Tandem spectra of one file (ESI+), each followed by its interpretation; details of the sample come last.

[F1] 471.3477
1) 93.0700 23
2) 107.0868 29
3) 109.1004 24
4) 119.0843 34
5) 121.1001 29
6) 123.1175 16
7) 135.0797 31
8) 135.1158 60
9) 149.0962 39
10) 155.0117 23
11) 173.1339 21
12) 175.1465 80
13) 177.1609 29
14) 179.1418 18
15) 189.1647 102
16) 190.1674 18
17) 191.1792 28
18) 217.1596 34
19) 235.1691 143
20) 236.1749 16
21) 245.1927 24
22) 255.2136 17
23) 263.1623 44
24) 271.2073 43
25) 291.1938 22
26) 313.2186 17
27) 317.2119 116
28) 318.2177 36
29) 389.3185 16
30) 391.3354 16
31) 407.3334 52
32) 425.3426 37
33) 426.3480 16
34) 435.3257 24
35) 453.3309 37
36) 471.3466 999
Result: [M+H]+, C30H46O4, CC1(C(=O)O)CCC2(C)CCC3(C)C(=CC(=O)C4C5(C)CCC(O)C(C)(C)C5CCC43C)C2C1, enoxolone [level 2] Alternative with the same formula: CC1(C(=O)O)CCC2(C)CCC3(C)C(=C2C1)CC(=O)C1C2(C)CCC(O)C(C)(C)C2CCC13C. Elutes at 6.8 min.
Peak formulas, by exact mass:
  471.3466 C30H47O4+ precursor
  435.3257 C30H43O2+ loss of 2 H2O
  425.3426 C29H45O2+ loss of CH2O2
  389.3185 C29H41+ loss of CH6O4
  317.2119 C20H29O3+ loss of C10H18O
  235.1691 C15H23O2+
  217.1596 C15H21O+
  191.1792 C14H23+
  189.1647 C14H21+
  149.0962 C10H13O+
  123.1175 C9H15+
  109.1004 C8H13+

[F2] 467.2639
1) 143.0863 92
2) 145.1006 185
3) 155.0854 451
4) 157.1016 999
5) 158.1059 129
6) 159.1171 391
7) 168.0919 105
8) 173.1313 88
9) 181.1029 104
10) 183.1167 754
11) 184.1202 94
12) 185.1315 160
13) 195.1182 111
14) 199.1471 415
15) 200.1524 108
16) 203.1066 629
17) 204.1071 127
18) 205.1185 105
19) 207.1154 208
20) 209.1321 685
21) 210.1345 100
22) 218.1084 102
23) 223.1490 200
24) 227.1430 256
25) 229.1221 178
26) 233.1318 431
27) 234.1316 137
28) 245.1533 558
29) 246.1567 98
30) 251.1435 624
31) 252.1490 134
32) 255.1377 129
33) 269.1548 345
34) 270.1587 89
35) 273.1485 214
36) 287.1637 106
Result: C25H39O8+; most likely C25H38O8 as [M+H]+. No structure assigned. Estimated probability 0.95. Elutes at 4.8 min.
Peak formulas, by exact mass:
  287.1637 C18H23O3+ loss of C7H16O5
  273.1485 C17H21O3+ loss of C8H18O5
  255.1377 C17H19O2+
  251.1435 C18H19O+
  245.1533 C16H21O2+
  233.1318 C18H17+
  229.1221 C15H17O2+
  227.1430 C16H19O+
  223.1490 C17H19+
  218.1084 C17H14+•
  209.1321 C16H17+
  203.1066 C13H15O2+
  199.1471 C15H19+
  185.1315 C14H17+
  183.1167 C14H15+
  159.1171 C12H15+
  157.1016 C12H13+
  155.0854 C12H11+
  145.1006 C11H13+
  143.0863 C11H11+

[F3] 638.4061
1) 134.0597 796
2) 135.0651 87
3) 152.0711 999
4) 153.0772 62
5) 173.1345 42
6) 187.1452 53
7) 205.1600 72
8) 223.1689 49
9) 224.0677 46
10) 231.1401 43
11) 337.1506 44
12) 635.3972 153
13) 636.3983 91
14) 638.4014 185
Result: C38H56NO7+; most likely C38H55NO7 as [M+H]+. No structure assigned. Estimated probability 0.96. Elutes at 6.5 min.
Peak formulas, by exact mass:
  223.1689 C14H23O2+
  152.0711 C8H10NO2+
  134.0597 C8H8NO+
Structure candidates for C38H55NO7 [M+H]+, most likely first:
  CNc1ccccc1C(=O)OC1CC2(C)C(O)CC3(C)C(C(=O)CC4C5(C)CCC(O)C(C)(CO)C5CCC43C)C2CC1(C)C=O: 0.44
  CNc1ccccc1C(=O)OC1CC2(C)C(O)CC3(C)C4(C)CCC5C(C)(CO)C(O)CCC5(C)C4CC4OC43C2CC1(C)C=O: 0.18
  none of these: 0.38

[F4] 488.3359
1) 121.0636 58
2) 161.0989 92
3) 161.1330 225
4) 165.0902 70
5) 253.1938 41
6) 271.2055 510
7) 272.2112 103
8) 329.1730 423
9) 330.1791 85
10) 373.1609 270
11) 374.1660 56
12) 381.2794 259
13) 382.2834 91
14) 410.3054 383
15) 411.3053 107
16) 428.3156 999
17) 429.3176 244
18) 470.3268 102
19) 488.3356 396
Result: C29H46NO5+; most likely C29H45NO5 as [M+H]+. No structure assigned. Estimated probability 0.93. Elutes at 4.8 min.
Peak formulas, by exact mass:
  488.3356 C29H46NO5+ precursor
  470.3268 C29H44NO4+ loss of H2O
  428.3156 C27H42NO3+ loss of C2H4O2
  410.3054 C27H40NO2+ loss of C2H6O3
  381.2794 C26H37O2+ loss of C3H9NO3
  271.2055 C19H27O+
  253.1938 C19H25+
  165.0902 C10H13O2+
  161.1330 C12H17+

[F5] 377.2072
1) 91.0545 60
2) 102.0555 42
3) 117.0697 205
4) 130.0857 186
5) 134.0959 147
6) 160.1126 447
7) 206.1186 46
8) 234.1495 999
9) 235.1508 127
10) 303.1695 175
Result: C20H28N2O5, seen as [M+H]+. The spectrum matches Enalapril, CCOC(=O)C(CCc1ccccc1)NC(C)C(=O)N1CCCC1C(=O)O (MSI level 2). Elutes at 3.9 min.
Peak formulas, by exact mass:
  303.1695 C17H23N2O3+ (piece *C(CCc1ccccc1)NC(C)C(=O)N1CCCC1C(=O)O)
  234.1495 C14H20NO2+ (piece *C(C)NC(CCc1ccccc1)C(=O)OCC)
  206.1186 C12H16NO2+ (piece *NC(CCc1ccccc1)C(=O)OCC)
  160.1126 C11H14N+
  134.0959 C9H12N+
  130.0857 C6H12NO2+
  117.0697 C9H9+
  102.0555 C4H8NO2+
  91.0545 C7H7+ benzyl/tropylium

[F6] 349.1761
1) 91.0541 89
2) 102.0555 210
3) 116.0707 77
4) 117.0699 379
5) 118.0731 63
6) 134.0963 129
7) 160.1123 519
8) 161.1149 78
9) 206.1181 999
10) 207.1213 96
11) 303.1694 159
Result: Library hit: Enalaprilat; C18H24N2O5; [M+H]+; OC(=O)C1CCCN1C(=O)C(C)NC(CCc1ccccc1)C(=O)O. Alternative with the same formula: CC(NC(CCc1ccccc1)C(=O)O)C(=O)C1CCCN1C(=O)O. Elutes at 2.8 min.
Peak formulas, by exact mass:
  303.1694 C17H23N2O3+ loss of CH2O2
  206.1181 C12H16NO2+ loss of C6H9NO3
  160.1123 C11H14N+ loss of C7H11NO5
  134.0963 C9H12N+
  117.0699 C9H9+
  116.0707 C5H10NO2+
  102.0555 C4H8NO2+
  91.0541 C7H7+

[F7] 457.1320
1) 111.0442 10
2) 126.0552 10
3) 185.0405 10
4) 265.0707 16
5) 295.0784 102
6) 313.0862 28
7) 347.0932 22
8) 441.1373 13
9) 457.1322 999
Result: C18H26NaO12+; most likely C18H26O12 as [M+Na]+. No structure assigned. Estimated probability 0.93. Elutes at 0.6 min.
Peak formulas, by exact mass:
  457.1322 C18H26NaO12+ precursor
  347.0932 C12H20NaO10+ loss of C6H6O2
  295.0784 C12H16NaO7+ loss of C6H10O5
  265.0707 C13H13O6+ loss of C5H13NaO6
  111.0442 C6H7O2+

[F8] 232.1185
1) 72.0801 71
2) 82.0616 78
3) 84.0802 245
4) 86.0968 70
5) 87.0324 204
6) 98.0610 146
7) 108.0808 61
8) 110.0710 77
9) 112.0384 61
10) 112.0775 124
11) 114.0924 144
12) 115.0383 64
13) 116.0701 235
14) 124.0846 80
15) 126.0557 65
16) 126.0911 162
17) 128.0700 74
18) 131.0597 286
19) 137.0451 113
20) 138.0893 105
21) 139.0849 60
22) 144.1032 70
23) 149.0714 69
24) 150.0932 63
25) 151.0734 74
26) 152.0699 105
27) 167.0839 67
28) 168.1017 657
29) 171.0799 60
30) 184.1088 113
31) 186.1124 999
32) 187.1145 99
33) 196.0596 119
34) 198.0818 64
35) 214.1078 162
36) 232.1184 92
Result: Composition C10H18NO5+; not identified further. Class: Carboxylic acids and derivatives. Estimated probability 0.99. Elutes at 0.3 min.
Peak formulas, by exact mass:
  214.1078 C10H16NO4+ loss of H2O
  186.1124 C9H16NO3+ loss of CH2O2
  168.1017 C9H14NO2+ loss of CH2O2 + H2O
  152.0699 C8H10NO2+ loss of C2H8O3
  137.0451 C4H9O5+ loss of C6H9N
  128.0700 C6H10NO2+ loss of C4H8O3
  126.0911 C7H12NO+ loss of C3H6O4
  126.0557 C6H8NO2+ loss of C4H10O3
  116.0701 C5H10NO2+ loss of C5H8O3
  115.0383 C5H7O3+ loss of C5H11NO2
  112.0384 C5H6NO2+ loss of C5H12O3
  108.0808 C7H10N+ loss of C3H8O5
  98.0610 C5H8NO+ loss of C5H10O4
  86.0968 C5H12N+ loss of C5H6O5
  84.0802 C5H10N+ loss of C5H8O5
  72.0801 C4H10N+ loss of C6H8O5
Structure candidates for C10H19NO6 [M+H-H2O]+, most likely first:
  CC(C)C(NCC(=O)C(O)C(O)CO)C(=O)O: 0.14
  CC(C)C(NCC1(O)OCC(O)C1O)C(=O)O (in silico): 0.04
  none of these: 0.82

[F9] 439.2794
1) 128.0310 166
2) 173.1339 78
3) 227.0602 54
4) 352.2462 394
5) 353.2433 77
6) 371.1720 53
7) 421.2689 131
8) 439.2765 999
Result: C21H40N2NaO6+; most likely C21H40N2O6 as [M+Na]+. No structure assigned. Class: Carboxylic acids and derivatives. Estimated probability 0.95. Elutes at 6.2 min.
Peak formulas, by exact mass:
  439.2765 C21H40N2NaO6+ precursor
  421.2689 C21H38N2NaO5+ loss of H2O
  353.2433 C19H33N2O4+ loss of C2H7NaO2
  352.2462 C18H35NNaO4+ loss of C3H5NO2
  128.0310 C3H7NNaO3+
Structure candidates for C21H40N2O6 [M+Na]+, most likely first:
  CCCCCCCCCCCCCC(O)CC(=O)NCC(=O)NC(CO)C(=O)O (in silico): 0.07
  CC(C)CCCCCCCCCCC(O)CC(=O)NCC(=O)NC(CO)C(=O)O (in silico): 0.05
  none of these: 0.88

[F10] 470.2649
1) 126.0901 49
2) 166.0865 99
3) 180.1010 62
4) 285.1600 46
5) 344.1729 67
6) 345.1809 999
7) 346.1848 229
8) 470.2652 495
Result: Composition C26H36N3O5+; not identified further. Possibly formed in the source. Estimated probability 0.90. Elutes at 3.9 min.
Peak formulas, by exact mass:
  470.2652 C26H36N3O5+ precursor
  345.1809 C19H25N2O4+ loss of C7H11NO
  285.1600 C17H21N2O2+ loss of C9H15NO3
  180.1010 C10H14NO2+
  166.0865 C9H12NO2+

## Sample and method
Organism or sample type: Homo sapiens
Mass spectrometer: maXis
Preparation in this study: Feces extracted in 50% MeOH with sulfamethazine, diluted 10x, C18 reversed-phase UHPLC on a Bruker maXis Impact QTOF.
Method: C18 RP-UHPLC, Bruker maXis Impact
Material: feces
Treatment: no buffer
Clinical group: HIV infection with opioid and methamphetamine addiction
Extract: 50% methanol
Title: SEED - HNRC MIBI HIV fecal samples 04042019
